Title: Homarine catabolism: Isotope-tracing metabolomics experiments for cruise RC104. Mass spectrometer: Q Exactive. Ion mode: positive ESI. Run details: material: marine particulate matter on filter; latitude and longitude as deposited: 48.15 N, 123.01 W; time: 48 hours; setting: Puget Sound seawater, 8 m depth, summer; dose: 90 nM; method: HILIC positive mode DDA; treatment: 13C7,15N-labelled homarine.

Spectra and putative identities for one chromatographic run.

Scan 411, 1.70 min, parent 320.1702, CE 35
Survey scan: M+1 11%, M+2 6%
55.019 6 C3H3O+
72.045 7
99.045 100 C5H7O2+
116.071 3
216.793 2
320.171 7 C14H26NO7+ (precursor)
Which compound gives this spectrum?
Composition C14H26NO7+; not identified further. Confidence 0.99.

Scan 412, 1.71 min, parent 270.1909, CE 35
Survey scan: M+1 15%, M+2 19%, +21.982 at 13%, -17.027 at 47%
59.050 66 C3H7O+
69.070 3
81.070 3
89.060 59 C4H9O2+
103.076 79 C5H11O2+ (*CCOCCOC)
107.071 5 C4H11O3+ (*OCCOCCO)
121.101 3
130.086 3
133.086 31 C6H13O3+
147.102 24 C7H15O3+ (*CCOCCOCCOC)
155.107 6 C9H15O2+
156.110 7
165.112 3
167.867 3
177.112 9 C8H17O4+
180.948 3
211.112 3
212.095 6
215.783 23
225.212 3
253.165 100 C11H25O6+
270.193 5 C11H28NO6+ (precursor)
Best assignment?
2,5,8,11,14-Pentaoxahexadecan-16-ol, COCCOCCOCCOCCOCCO; C11H24O6, [M+NH4]+. No standard was run. Confidence 0.91.
Chance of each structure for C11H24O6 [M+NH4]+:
2,5,8,11,14-Pentaoxahexadecan-16-ol, COCCOCCOCCOCCOCCO: 0.91
other: 0.09

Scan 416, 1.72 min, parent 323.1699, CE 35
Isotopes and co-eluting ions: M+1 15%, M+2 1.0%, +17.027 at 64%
55.055 3
83.050 8 C5H7O+
89.060 6 C4H9O2+
101.060 7 C5H9O2+
111.044 30 C6H7O2+
127.075 3
129.055 7 C6H9O3+
155.070 43 C8H11O3+
173.081 47 C8H13O4+
199.097 6
215.182 2
217.107 100 C10H17O5+
261.133 8 C12H21O6+
What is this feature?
Composition C14H27O8+; not identified further. Class: Fatty Acyls. Confidence 0.98.

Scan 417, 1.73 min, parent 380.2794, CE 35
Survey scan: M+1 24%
59.061 29
67.055 27 C5H7+
74.097 14
79.055 21 C6H7+
81.070 21 C6H9+
87.045 16 C4H7O2+
91.055 26 C7H7+
93.070 34 C7H9+
95.086 26 C7H11+
99.045 72 C5H7O2+
105.070 29 C8H9+
107.086 21 C8H11+
117.070 30 C9H9+
121.101 19 C9H13+
131.086 17 C10H11+
155.070 36 C8H11O3+
157.101 18 C12H13+
173.081 100 C8H13O4+
197.133 14 C15H17+
217.107 25
345.154 23
380.278 27 C22H38NO4+ (precursor)
Annotation?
Composition C22H38NO4+; not identified further. Confidence 0.99.

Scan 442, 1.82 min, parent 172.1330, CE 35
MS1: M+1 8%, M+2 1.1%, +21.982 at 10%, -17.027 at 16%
55.055 4
59.050 4 C3H7O+
67.055 55 C5H7+
69.071 2
71.050 3
81.070 6 C6H9+
83.086 7 C6H11+
85.065 2
91.055 3
93.070 3
95.086 7 C7H11+
109.101 100 C8H13+
111.081 3
119.086 7 C9H11+
126.111 10
137.096 6 C9H13O+
155.107 11 C9H15O2+
172.133 6 C9H18NO2+ (precursor)
Which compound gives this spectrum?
Composition C9H18NO2+; not identified further. Confidence 1.00.

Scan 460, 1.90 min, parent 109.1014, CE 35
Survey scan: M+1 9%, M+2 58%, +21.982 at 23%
55.055 5 C4H7+
67.055 100 C5H7+
69.071 4
79.055 10 C6H7+
81.034 3
81.070 39 C6H9+
87.966 2
107.086 3
109.101 100 C8H13+ (precursor)
Best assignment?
Composition C8H13+; not identified further. May be an in-source fragment. Confidence 1.00.

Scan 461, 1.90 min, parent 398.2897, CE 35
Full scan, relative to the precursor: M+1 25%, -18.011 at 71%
59.050 94 C3H7O+
69.071 68 C5H9+
79.055 36 C6H7+
81.070 46 C6H9+
91.055 37 C7H7+
93.070 46 C7H9+
97.065 41 C6H9O+
99.044 82 C5H7O2+
105.070 44 C8H9+
107.086 43 C8H11+
117.070 38 C9H9+
119.086 55 C9H11+
131.070 100 C6H11O3+
135.092 43
145.101 40 C11H13+
147.117 57 C11H15+
149.096 42 C10H13O+
157.101 35 C12H13+
169.101 39 C13H13+
187.096 73 C9H15O4+
281.189 44
299.200 85
Identity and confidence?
C22H40NO5+; most likely C22H36O5 as [M+NH4]+. No structure assigned. Confidence 0.91.
Chance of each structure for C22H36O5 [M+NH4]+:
CCCCCC(O)C=CC1C(O)CC2OC(=CCCCC(=O)OCC)CC21: 0.07
other: 0.93

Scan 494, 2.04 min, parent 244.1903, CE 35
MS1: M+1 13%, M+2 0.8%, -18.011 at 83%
55.055 2
57.071 3
67.055 4
69.071 4
81.070 9 C6H9+
83.086 10 C6H11+
93.070 3
95.086 7 C7H11+
97.065 3
97.102 6 C7H13+
107.086 7 C8H11+
111.081 2
121.101 5 C9H13+
124.112 2
163.148 11 C12H19+
173.133 3
180.175 19 C12H22N+
181.159 5 C12H21O+
198.185 4 C12H24NO+
216.235 3
226.180 100 C13H24NO2+
What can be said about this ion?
Composition C13H26NO3+; not identified further. Confidence 1.00.

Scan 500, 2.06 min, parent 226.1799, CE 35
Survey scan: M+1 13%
55.055 6 C4H7+
57.071 5 C4H9+
67.055 7 C5H7+
69.071 10 C5H9+
79.055 5 C6H7+
81.071 18 C6H9+
83.086 22 C6H11+
93.070 7 C7H9+
95.086 15 C7H11+
97.065 6 C6H9O+
97.102 15 C7H13+
107.086 11 C8H11+
111.081 6 C7H11O+
114.092 4 C6H12NO+
121.101 11 C9H13+
124.112 5 C8H14N+
163.148 21 C12H19+
173.133 6 C13H17+
180.175 39 C12H22N+
181.159 9 C12H21O+
198.185 9 C12H24NO+
226.180 100 C13H24NO2+ (precursor)
Best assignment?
Composition C13H24NO2+; not identified further. Confidence 1.00.

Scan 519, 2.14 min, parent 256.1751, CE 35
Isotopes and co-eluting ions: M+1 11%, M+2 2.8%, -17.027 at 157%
88.076 5
89.060 94 C4H9O2+ (*CCOCCO)
102.092 2
107.071 3
130.086 2
133.086 53 C6H13O3+ (*CCOCCOCCO)
151.097 6 C6H15O4+ (*OCCOCCOCCO)
177.112 8 C8H17O4+ (*CCOCCOCCOCCO)
195.122 4
218.176 5
239.149 100 C10H23O6+
What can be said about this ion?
pentaethylene glycol, OCCOCCOCCOCCOCCO; C10H22O6, [M+NH4]+. No standard was run. Confidence 0.91.
Chance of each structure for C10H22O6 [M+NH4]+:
pentaethylene glycol, OCCOCCOCCOCCOCCO: 0.91
other: 0.09

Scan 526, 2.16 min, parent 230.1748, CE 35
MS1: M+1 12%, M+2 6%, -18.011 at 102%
55.055 2
57.071 4
67.055 4
69.071 9 C5H9+
81.071 6 C6H9+
83.086 10 C6H11+
93.070 6 C7H9+
95.086 3
97.065 5 C6H9O+
97.102 2
100.076 3
107.086 5 C8H11+
111.081 3
114.092 2
121.101 4
149.133 19 C11H17+
159.117 3
166.159 20 C11H20N+
167.143 7 C11H19O+
170.118 2
184.170 7 C11H22NO+
212.164 100 C12H22NO2+
Annotation?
C12H24NO3+; most likely C12H23NO3 as [M+H]+. No structure assigned. Confidence 0.97.
Chance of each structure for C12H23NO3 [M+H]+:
12-amino-12-oxododecanoic acid, NC(=O)CCCCCCCCCCC(=O)O (in silico): 0.21
other: 0.79

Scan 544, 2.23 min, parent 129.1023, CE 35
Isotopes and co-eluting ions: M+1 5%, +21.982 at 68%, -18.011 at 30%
62.983 4
69.071 26 C5H9+
86.097 76 C5H12N+
112.076 74 C6H10NO+
129.102 100 C6H13N2O+ (precursor)
What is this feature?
Composition C6H13N2O+; not identified further. Confidence 1.00.
Chance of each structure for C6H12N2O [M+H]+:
piperidine-1-carboxamide, NC(=O)N1CCCCC1: 0.12
other: 0.88

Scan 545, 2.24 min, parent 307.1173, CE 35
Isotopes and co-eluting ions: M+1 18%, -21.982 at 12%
55.055 5 C4H7+
73.065 2
121.029 3
189.055 4 C11H9O3+
217.049 100 C12H9O4+
289.107 38
307.117 34 C16H19O6+ (precursor)
Which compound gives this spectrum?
C16H19O6+; most likely C16H18O6 as [M+H]+. No structure assigned. Confidence 0.94.

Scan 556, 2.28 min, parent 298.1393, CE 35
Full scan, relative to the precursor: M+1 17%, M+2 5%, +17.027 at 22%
87.045 4
89.060 18 C4H9O2+
107.071 25 C4H11O3+
147.055 4
149.071 100 C8H9N2O+
167.082 4
175.050 11
192.077 67 C9H10N3O2+
193.061 5 C9H9N2O3+
193.097 18 C10H13N2O2+
210.088 5 C9H12N3O3+
219.076 27 C11H11N2O3+
236.103 16 C11H14N3O3+
255.134 50 C12H19N2O4+
281.113 4 C13H17N2O5+
298.139 4 C13H20N3O5+ (precursor)
What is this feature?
C13H20N3O5+; most likely C13H19N3O5 as [M+H]+. No structure assigned. Confidence 0.93.

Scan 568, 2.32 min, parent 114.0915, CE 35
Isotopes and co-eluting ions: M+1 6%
68.050 1 C4H6N+
69.071 4 C5H9+
71.086 1 C5H11+
72.081 1 C4H10N+
79.055 6 C6H7+
86.097 1 C5H12N+
96.081 5 C6H10N+
97.065 2 C6H9O+
114.092 100 C6H12NO+ (precursor)
Best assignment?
Composition C6H12NO+; not identified further. Confidence 1.00.

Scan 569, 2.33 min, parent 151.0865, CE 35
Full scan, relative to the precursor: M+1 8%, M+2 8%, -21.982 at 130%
89.060 72
91.055 2
93.058 8
93.071 2
105.070 3
106.066 16 C7H8N+
107.071 4
108.081 88 C7H10N+
109.065 3
123.081 3
123.092 3
127.996 3
130.086 3
134.060 21 C8H8NO+
151.087 100 C8H11N2O+ (precursor)
Which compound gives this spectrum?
C8H11N2O+; most likely C8H10N2O as [M+H]+. No structure assigned. Confidence 0.92.
Chance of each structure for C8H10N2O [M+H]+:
(4-methylphenyl)urea, Cc1ccc(NC(N)=O)cc1: 0.15
(3-methylphenyl)urea, Cc1cccc(NC(N)=O)c1: 0.05
(2-methylphenyl)urea, Cc1ccccc1NC(N)=O: 0.05
other: 0.75

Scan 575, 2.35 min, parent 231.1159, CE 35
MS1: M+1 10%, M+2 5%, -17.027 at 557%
55.055 5 C4H7+
69.071 3
72.081 100 C4H10N+
73.029 2
83.050 7 C5H7O+
86.097 54 C5H12N+
95.050 2
132.102 5 C6H14NO2+
141.000 5
158.027 6 C6H8NO2S+
173.045 3
185.165 3
196.133 2
213.168 2
214.090 4 C10H16NO2S+
214.144 4
218.749 3
218.762 2
Identity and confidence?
Composition C10H19N2O2S+; not identified further. Confidence 0.96.

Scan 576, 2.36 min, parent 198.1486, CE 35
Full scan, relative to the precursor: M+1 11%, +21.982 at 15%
67.055 10 C5H7+
69.071 44 C5H9+
79.055 11 C6H7+
81.070 13 C6H9+
83.086 11 C6H11+
86.061 7 C4H8NO+
93.070 17 C7H9+
95.086 11 C7H11+
97.065 18 C6H9O+
100.076 10 C5H10NO+
107.086 21 C8H11+
109.102 6 C8H13+
111.081 7 C7H11O+
111.117 10 C8H15+
114.092 7 C6H12NO+
121.101 6 C9H13+
135.117 54 C10H15+
152.143 46 C10H18N+
153.127 27 C10H17O+
163.112 7 C11H15O+
170.154 17 C10H20NO+
198.149 100 C11H20NO2+ (precursor)
What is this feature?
Composition C11H20NO2+; not identified further. Confidence 1.00.
Chance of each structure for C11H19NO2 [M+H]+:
azacyclododecane-2,12-dione, O=C1CCCCCCCCCC(=O)N1: 0.11
other: 0.89

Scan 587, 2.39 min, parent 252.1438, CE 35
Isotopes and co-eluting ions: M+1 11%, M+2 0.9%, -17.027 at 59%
55.055 3
83.050 8 C5H7O+
89.060 6 C4H9O2+
101.060 20 C5H9O2+
107.071 5 C4H11O3+
111.044 35 C6H7O2+
129.055 14 C6H9O3+
147.065 3
155.070 30 C8H11O3+
173.081 67 C8H13O4+
199.097 5 C10H15O4+
217.107 100 C10H17O5+
219.837 4
235.118 8 C10H19O6+
What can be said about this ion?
Composition C10H22NO6+; not identified further. Confidence 1.00.

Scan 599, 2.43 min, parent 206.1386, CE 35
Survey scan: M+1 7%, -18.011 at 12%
58.066 12 C3H8N+
59.050 2 C3H7O+
69.071 4 C5H9+
74.024 11 C2H4NO2+
76.076 100 C3H10NO+
84.045 3 C4H6NO+
85.065 6 C5H9O+
95.050 5 C6H7O+
102.055 21 C4H8NO2+ (*C(=O)NCCCO)
103.076 5 C5H11O2+ (*C(O)C(C)(C)CO)
170.118 14 C9H16NO2+
188.128 30 C9H18NO3+
206.139 87 C9H20NO4+ (precursor)
What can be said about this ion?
C9H19NO4, seen as [M+H]+. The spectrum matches Dexpanthenol, CC(C)(CO)C(O)C(=O)NCCCO (MSI level 2).
